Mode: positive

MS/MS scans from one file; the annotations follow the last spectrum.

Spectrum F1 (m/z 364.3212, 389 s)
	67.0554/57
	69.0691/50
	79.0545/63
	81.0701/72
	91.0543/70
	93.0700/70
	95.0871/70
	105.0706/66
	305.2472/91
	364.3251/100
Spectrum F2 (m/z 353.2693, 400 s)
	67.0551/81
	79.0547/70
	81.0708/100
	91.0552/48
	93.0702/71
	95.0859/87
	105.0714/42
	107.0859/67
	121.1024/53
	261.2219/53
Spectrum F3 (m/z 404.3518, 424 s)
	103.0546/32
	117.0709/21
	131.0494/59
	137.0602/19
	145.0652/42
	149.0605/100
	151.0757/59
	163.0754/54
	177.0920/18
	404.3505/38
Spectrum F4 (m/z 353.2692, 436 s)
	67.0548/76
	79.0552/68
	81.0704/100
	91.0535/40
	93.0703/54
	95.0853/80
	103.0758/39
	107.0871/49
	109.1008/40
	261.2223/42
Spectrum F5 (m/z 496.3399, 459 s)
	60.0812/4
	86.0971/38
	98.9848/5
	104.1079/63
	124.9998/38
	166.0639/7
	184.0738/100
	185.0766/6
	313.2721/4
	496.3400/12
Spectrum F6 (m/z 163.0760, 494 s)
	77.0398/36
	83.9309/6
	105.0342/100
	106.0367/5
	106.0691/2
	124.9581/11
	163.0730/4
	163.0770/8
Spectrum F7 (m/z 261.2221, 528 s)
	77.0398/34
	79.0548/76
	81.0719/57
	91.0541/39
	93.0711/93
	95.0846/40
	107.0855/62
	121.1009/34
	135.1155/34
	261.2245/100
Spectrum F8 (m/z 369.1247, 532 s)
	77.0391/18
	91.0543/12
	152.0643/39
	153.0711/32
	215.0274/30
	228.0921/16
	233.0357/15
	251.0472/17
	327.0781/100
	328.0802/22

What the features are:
F1 (364.3212): The ion is C23H42NO2+.
Annotated peaks: 67.0554 C5H7+; 69.0691 C5H9+; 79.0545 C6H7+; 81.0701 C6H9+; 91.0543 C7H7+; 93.0700 C7H9+; 95.0871 C7H11+; 105.0706 C8H9+; 305.2472 C20H33O2+ (loss of C3H9N); 364.3251 C23H42NO2+ (precursor)
F2 (353.2693): The ion is C21H37O4+. Likely class: Fatty Acyls.
Annotated peaks: 67.0551 C5H7+; 79.0547 C6H7+; 81.0708 C6H9+; 91.0552 C7H7+; 93.0702 C7H9+; 95.0859 C7H11+; 105.0714 C8H9+; 107.0859 C8H11+; 121.1024 C9H13+; 261.2219 C18H29O+ (loss of C3H8O3)
F3 (404.3518): The ion is C26H46NO2+.
Annotated peaks: 103.0546 C8H7+; 117.0709 C9H9+; 131.0494 C9H7O+; 137.0602 C8H9O2+; 145.0652 C10H9O+; 149.0605 C9H9O2+; 151.0757 C9H11O2+; 163.0754 C10H11O2+; 177.0920 C11H13O2+; 404.3505 C26H46NO2+ (precursor)
F4 (353.2692): The ion is C21H37O4+.
Annotated peaks: 67.0548 C5H7+; 79.0552 C6H7+; 81.0704 C6H9+; 93.0703 C7H9+; 95.0853 C7H11+; 103.0758 C5H11O2+; 107.0871 C8H11+; 109.1008 C8H13+; 261.2223 C18H29O+ (loss of C3H8O3)
F5 (496.3399): Fragments are those of a lysophosphatidylcholine. Mass fits LPC 16:0, C24H50NO7P, as [M+H]+. The spectrum gives chain length, not branching or attachment site.
Annotated peaks: 60.0812 C3H10N+; 86.0971 C5H12N+; 98.9848 H4O4P+; 104.1079 C5H14NO+; 124.9998 C2H6O4P+; 166.0639 C5H13NO3P+; 184.0738 C5H15NO4P+; 496.3400 C24H51NO7P+ (precursor)
F6 (163.0760): The ion is C10H11O2+.
Ranked candidates: Allyl benzoate, C=CCOC(=O)c1ccccc1 as [M+H]+ 0.38; Benzoylacetone, CC(=O)CC(=O)c1ccccc1 as [M+H]+ 0.11; 3-hydroxypropyl benzoate, O=C(OCCCO)c1ccccc1 as [M+H-H2O]+ 0.06; none of these 0.45
Annotated peaks: 77.0398 C6H5+ (loss of C4H6O2); 105.0342 C7H5O+ (loss of C3H6O); 163.0770 C10H11O2+ (precursor)
F7 (261.2221): The ion is C18H29O+.
Annotated peaks: 77.0398 C6H5+ (loss of C12H24O); 79.0548 C6H7+ (loss of C12H22O); 91.0541 C7H7+ (loss of C11H22O); 93.0711 C7H9+ (loss of C11H20O); 107.0855 C8H11+ (loss of C10H18O); 121.1009 C9H13+ (loss of C9H16O); 261.2245 C18H29O+ (precursor)
F8 (369.1247): The ion is C21H22O4P+. Likely class: Organic phosphoric acids and derivatives.
Annotated peaks: 77.0391 C6H5+; 91.0543 C7H7+; 153.0711 C12H9+; 228.0921 C11H17O3P+•; 251.0472 C12H12O4P+ (loss of C9H10); 327.0781 C18H16O4P+ (loss of C3H6)
